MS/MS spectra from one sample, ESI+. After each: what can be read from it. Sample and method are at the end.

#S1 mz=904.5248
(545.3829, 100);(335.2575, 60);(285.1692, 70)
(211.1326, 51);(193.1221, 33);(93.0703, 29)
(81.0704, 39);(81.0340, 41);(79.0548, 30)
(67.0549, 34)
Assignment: Likely formula C45H74O17 ([M+NH4]+, ion C45H78NO17+). Estimated probability 0.97. CE 27.5.
Fragment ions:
  m/z 545.3829 C33H53O6+
  m/z 335.2575 C21H35O3+
  m/z 285.1692 C15H25O5+
  m/z 211.1326 C12H19O3+
  m/z 193.1221 C12H17O2+
  m/z 93.0703 C7H9+
  m/z 81.0704 C6H9+
  m/z 81.0340 C5H5O+
  m/z 79.0548 C6H7+
  m/z 67.0549 C5H7+

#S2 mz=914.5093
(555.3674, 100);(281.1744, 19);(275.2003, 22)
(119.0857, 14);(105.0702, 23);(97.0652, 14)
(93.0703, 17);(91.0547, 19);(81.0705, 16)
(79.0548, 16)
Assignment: Likely formula C46H72O17 ([M+NH4]+, ion C46H76NO17+). Estimated probability 0.91. CE 27.5.
Fragment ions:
  m/z 555.3674 C34H51O6+
  m/z 281.1744 C16H25O4+
  m/z 275.2003 C18H27O2+
  m/z 119.0857 C9H11+
  m/z 105.0702 C8H9+
  m/z 97.0652 C6H9O+
  m/z 93.0703 C7H9+
  m/z 91.0547 C7H7+
  m/z 81.0705 C6H9+
  m/z 79.0548 C6H7+

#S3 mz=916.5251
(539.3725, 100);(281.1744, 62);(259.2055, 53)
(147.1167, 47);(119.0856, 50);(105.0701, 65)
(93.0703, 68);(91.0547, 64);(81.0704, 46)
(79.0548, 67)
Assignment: Likely formula C46H74O17 ([M+NH4]+, ion C46H78NO17+). Estimated probability 0.92. CE 27.5.
Fragment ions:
  m/z 539.3725 C34H51O5+
  m/z 281.1744 C16H25O4+
  m/z 259.2055 C18H27O+
  m/z 147.1167 C11H15+
  m/z 119.0856 C9H11+
  m/z 105.0701 C8H9+
  m/z 93.0703 C7H9+
  m/z 91.0547 C7H7+
  m/z 81.0704 C6H9+
  m/z 79.0548 C6H7+

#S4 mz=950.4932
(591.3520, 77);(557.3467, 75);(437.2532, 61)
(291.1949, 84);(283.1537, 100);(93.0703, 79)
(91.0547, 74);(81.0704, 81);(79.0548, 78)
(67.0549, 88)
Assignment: Likely formula C45H72O20 ([M+NH4]+, ion C45H76NO20+). Estimated probability 0.93. CE 27.5.
Fragment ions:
  m/z 591.3520 C33H51O9+
  m/z 557.3467 C33H49O7+
  m/z 437.2532 C24H37O7+
  m/z 291.1949 C18H27O3+
  m/z 283.1537 C15H23O5+
  m/z 93.0703 C7H9+
  m/z 91.0547 C7H7+
  m/z 81.0704 C6H9+
  m/z 79.0548 C6H7+
  m/z 67.0549 C5H7+

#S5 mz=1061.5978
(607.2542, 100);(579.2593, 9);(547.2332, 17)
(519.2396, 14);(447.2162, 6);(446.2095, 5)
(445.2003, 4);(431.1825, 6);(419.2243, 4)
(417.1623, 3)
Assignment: No confident match or formula. CE 27.5.

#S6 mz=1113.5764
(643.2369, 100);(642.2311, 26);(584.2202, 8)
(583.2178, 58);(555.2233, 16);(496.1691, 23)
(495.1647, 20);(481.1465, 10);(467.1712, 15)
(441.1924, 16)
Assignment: Not annotated. CE 27.5.

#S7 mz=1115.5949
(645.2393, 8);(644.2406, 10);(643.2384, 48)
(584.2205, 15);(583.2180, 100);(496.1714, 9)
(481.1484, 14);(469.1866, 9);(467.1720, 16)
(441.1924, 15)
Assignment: Not annotated. CE 27.5.

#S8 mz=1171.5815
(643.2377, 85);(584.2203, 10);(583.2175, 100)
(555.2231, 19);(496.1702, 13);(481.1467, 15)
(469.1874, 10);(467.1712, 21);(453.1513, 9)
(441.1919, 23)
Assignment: Unassigned. CE 27.5.
